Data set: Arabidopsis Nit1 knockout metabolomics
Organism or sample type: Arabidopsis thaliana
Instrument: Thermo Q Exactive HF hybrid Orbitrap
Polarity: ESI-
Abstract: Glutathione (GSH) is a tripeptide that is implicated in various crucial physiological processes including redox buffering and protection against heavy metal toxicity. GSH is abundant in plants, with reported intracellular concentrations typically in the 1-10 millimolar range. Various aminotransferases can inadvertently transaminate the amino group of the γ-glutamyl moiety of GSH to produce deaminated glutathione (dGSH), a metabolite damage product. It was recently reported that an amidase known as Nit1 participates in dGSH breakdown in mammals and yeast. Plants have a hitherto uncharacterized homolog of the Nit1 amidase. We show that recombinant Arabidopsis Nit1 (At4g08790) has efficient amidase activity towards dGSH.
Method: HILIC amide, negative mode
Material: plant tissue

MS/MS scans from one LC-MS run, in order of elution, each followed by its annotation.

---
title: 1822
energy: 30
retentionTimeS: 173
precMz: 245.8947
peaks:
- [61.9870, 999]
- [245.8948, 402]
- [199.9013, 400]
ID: Unknown.

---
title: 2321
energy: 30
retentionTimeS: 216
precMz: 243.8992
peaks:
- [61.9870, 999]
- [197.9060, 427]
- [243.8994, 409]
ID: Unknown.

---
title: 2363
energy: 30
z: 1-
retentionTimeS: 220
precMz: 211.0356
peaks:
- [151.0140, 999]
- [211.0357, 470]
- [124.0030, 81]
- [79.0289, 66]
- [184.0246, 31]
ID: Ion formula C8H7N2O5-; adduct and structure open.
Peak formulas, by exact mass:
- 79.0289 = C4H3N2-
- 211.0357 = precursor

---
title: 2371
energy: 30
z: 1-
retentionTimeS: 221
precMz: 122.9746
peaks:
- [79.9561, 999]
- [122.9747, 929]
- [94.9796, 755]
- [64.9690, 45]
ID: Ion C2H3O4S-, likely [M-H]- of C2H4O4S; structure open. Likely class: Organic sulfonic acids and derivatives.
Peak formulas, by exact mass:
- 64.9690 = HO2S- (C2H2O2 lost)
- 94.9796 = CH3O3S- (CO lost)
- 122.9747 = precursor
Structure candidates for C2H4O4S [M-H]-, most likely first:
- Sulfoacetaldehyde, O=CCS(=O)(=O)O: 0.39
- oxirane-2-sulfonic acid, O=S(=O)(O)C1CO1: 0.04
- other: 0.57

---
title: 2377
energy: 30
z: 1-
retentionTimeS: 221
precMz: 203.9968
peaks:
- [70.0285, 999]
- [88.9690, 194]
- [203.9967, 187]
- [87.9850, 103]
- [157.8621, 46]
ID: Ion C6H6NO5S-, likely [M-H]- of C6H7NO5S; structure open. Likely class: Carboxylic acids and derivatives.
Peak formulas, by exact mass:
- 70.0285 = C3H4NO-
- 87.9850 = C2H2NOS-
- 88.9690 = C2HO2S-
- 203.9967 = precursor

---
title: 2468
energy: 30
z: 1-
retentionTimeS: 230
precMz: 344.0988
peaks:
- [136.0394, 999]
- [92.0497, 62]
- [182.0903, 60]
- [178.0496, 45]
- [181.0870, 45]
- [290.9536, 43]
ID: Ion formula C14H18NO9-; adduct and structure open.
Peak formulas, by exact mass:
- 92.0497 = C6H6N-
- 136.0394 = C7H6NO2-
- 178.0496 = C9H8NO3-
Structure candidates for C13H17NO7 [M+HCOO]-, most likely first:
- anthraniloyl-O-glucose, Nc1ccccc1C(=O)OC1OC(CO)C(O)C(O)C1O: 0.12
- NC(=O)c1ccc(OC2OC(CO)C(O)C(O)C2O)cc1: 0.05
- p-PAPA-Glc, Nc1ccc(C(=O)OC2OC(CO)C(O)C(O)C2O)cc1: 0.04
- other: 0.79

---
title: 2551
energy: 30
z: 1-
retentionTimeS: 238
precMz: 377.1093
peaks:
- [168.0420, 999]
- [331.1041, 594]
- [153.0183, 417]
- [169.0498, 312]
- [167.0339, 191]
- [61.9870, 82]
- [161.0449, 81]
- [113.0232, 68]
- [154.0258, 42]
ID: Ion formula C15H21O11-; adduct and structure open.
Peak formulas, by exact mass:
- 113.0232 = C5H5O3-
- 153.0183 = C7H5O4-
- 161.0449 = C6H9O5-
- 167.0339 = C8H7O4-
- 168.0420 = C8H8O4-•
- 169.0498 = C8H9O4-

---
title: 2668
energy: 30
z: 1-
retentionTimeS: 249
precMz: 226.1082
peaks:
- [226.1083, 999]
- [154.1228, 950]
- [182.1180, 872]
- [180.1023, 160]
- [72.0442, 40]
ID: Ion formula C11H16NO4-; adduct and structure open.
Peak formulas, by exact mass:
- 72.0442 = C3H6NO-
- 154.1228 = C9H16NO- (C2O3 lost)
- 180.1023 = C10H14NO2- (CH2O2 lost)
- 182.1180 = C10H16NO2- (CO2 lost)
- 226.1083 = precursor

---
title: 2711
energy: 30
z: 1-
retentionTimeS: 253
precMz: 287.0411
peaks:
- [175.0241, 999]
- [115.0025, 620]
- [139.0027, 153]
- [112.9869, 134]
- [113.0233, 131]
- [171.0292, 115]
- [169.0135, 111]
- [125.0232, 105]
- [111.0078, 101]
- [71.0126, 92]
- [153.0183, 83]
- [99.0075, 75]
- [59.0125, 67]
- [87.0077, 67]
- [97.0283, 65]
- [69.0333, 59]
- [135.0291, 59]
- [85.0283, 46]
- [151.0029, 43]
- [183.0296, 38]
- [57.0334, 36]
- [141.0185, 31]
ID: Tentative composition C11H11O9-.
Peak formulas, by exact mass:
- 59.0125 = C2H3O2-
- 69.0333 = C4H5O-
- 71.0126 = C3H3O2-
- 85.0283 = C4H5O2-
- 87.0077 = C3H3O3-
- 97.0283 = C5H5O2-
- 99.0075 = C4H3O3-
- 111.0078 = C5H3O3-
- 112.9869 = C4HO4-
- 113.0233 = C5H5O3-
- 115.0025 = C4H3O4-
- 125.0232 = C6H5O3-
- 135.0291 = C4H7O5-
- 153.0183 = C7H5O4-
- 169.0135 = C7H5O5-
- 171.0292 = C7H7O5-
- 175.0241 = C6H7O6-

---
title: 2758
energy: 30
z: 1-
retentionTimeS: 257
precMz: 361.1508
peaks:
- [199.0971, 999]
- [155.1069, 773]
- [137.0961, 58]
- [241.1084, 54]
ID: Ion C16H25O9-, likely [M-H]- of C16H26O9; structure open.
Peak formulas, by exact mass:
- 137.0961 = C9H13O-
- 155.1069 = C9H15O2-
- 199.0971 = C10H15O4-
Structure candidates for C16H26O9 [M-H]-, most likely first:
- CC(=CCCC(C)CC(=O)O)C(=O)OC1OC(CO)C(O)C(O)C1O (in silico): 0.07
- CC(CC=CCC(C)C(=O)OC1OC(CO)C(O)C(O)C1O)C(=O)O (in silico): 0.03
- other: 0.90

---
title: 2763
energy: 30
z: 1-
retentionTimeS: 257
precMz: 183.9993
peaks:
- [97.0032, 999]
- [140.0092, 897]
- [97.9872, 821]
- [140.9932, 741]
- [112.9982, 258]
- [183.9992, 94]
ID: Ion C5H2N3O5-, likely [M-H]- of C5H3N3O5; structure open.
Peak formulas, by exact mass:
- 97.0032 = C3HN2O2- (C2HNO3 lost)
- 97.9872 = C3NO3- (C2H2N2O2 lost)
- 112.9982 = C3HN2O3- (C2HNO2 lost)
- 140.0092 = C4H2N3O3- (CO2 lost)
- 140.9932 = C4HN2O4- (HNCO lost)
- 183.9992 = precursor
Structure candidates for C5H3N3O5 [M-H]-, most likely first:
- O=C=NC1(O)C(=O)NC(=O)NC1=O (in silico): 0.07
- O=C1NC(=O)C2(N1)OC(=O)NC2=O (in silico): 0.03
- other: 0.90

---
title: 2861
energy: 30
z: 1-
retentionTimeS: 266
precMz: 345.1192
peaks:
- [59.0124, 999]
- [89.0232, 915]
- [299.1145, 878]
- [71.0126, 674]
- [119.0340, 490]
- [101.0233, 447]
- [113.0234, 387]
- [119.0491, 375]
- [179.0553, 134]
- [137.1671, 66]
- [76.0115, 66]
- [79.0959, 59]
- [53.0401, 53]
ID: Ion formula C15H21O9-; adduct and structure open. Likely class: Organooxygen compounds.
Peak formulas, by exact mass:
- 53.0401 = C4H5-
- 59.0124 = C2H3O2-
- 71.0126 = C3H3O2-
- 89.0232 = C3H5O3-
- 101.0233 = C4H5O3-
- 113.0234 = C5H5O3-
- 119.0340 = C4H7O4-
- 119.0491 = C8H7O-
- 179.0553 = C6H11O6-

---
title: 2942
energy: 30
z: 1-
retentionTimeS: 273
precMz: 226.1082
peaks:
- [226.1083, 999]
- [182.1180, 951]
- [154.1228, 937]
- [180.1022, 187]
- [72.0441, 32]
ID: Ion formula C11H16NO4-; adduct and structure open.
Peak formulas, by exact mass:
- 154.1228 = C9H16NO- (C2O3 lost)
- 180.1022 = C10H14NO2- (CH2O2 lost)
- 182.1180 = C10H16NO2- (CO2 lost)
- 226.1083 = precursor

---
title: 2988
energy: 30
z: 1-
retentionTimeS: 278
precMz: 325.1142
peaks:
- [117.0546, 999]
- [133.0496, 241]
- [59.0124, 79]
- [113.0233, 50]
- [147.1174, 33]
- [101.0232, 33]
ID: Ion formula C12H21O10-; adduct and structure open.
Peak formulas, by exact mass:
- 59.0124 = C2H3O2-
- 113.0233 = C5H5O3-
- 117.0546 = C5H9O3-
- 133.0496 = C5H9O4-

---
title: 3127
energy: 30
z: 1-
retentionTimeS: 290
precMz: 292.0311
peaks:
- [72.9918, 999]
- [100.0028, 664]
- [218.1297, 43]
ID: Ion C9H10NO10-; neutral C9H11NO10, RDBE 5; structure open.
Peak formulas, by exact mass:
- 72.9918 = C2HO3-
- 100.0028 = C3H2NO3-

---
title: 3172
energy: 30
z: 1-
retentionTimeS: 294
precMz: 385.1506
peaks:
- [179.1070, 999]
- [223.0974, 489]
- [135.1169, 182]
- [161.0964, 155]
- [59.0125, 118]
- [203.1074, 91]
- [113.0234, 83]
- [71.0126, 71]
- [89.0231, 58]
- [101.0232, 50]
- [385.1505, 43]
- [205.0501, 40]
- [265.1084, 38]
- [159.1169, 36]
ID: Ion C18H25O9-, likely [M-H]- of C18H26O9; structure open.
Peak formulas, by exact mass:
- 59.0125 = C2H3O2-
- 71.0126 = C3H3O2-
- 89.0231 = C3H5O3-
- 101.0232 = C4H5O3-
- 113.0234 = C5H5O3-
- 135.1169 = C10H15-
- 161.0964 = C11H13O-
- 179.1070 = C11H15O2-
- 205.0501 = C11H9O4-
- 385.1505 = precursor

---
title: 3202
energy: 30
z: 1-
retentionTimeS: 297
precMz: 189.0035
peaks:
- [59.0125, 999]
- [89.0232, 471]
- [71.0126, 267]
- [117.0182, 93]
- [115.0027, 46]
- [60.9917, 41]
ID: Ion formula C6H5O7-; adduct and structure open. Another ion of the same compound would help confirm this.
Peak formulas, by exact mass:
- 59.0125 = C2H3O2-
- 60.9917 = CHO3-
- 71.0126 = C3H3O2-
- 89.0232 = C3H5O3- (C3O4 lost)
- 115.0027 = C4H3O4- (C2H2O3 lost)
- 117.0182 = C4H5O4- (C2O3 lost)

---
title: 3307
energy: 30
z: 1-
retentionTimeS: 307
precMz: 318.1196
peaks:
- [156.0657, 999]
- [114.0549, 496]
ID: Ion C13H20NO8-, likely [M-H]- of C13H21NO8; structure open.
Peak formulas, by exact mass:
- 114.0549 = C5H8NO2-
- 156.0657 = C7H10NO3-
Structure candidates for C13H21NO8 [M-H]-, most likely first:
- CC(=O)N1CCCC1C(=O)OC1OC(CO)C(O)C(O)C1O (in silico): 0.14
- other: 0.86

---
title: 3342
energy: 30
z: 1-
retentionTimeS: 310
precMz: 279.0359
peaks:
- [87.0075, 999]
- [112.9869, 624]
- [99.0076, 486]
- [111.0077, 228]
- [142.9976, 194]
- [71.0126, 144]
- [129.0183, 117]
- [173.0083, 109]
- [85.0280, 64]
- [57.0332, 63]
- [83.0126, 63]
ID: Ion formula C9H11O10-; adduct and structure open. Another ion of the same compound would help confirm this.
Peak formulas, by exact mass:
- 57.0332 = C3H5O-
- 71.0126 = C3H3O2-
- 83.0126 = C4H3O2-
- 85.0280 = C4H5O2-
- 87.0075 = C3H3O3-
- 99.0076 = C4H3O3-
- 111.0077 = C5H3O3-
- 112.9869 = C4HO4-
- 129.0183 = C5H5O4-
- 142.9976 = C5H3O5-
- 173.0083 = C6H5O6-

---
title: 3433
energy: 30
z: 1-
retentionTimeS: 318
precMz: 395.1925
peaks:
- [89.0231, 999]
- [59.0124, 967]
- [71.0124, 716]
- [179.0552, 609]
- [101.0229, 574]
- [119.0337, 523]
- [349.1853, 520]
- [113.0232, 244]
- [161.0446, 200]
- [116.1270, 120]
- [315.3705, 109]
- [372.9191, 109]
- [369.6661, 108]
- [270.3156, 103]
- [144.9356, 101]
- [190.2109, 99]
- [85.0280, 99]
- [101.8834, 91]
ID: Ion formula C17H31O10-; adduct and structure open.
Peak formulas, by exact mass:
- 59.0124 = C2H3O2-
- 71.0124 = C3H3O2-
- 85.0280 = C4H5O2-
- 89.0231 = C3H5O3-
- 101.0229 = C4H5O3-
- 113.0232 = C5H5O3-
- 119.0337 = C4H7O4-
- 161.0446 = C6H9O5-
- 179.0552 = C6H11O6-
- 349.1853 = C16H29O8- (CH2O2 lost)
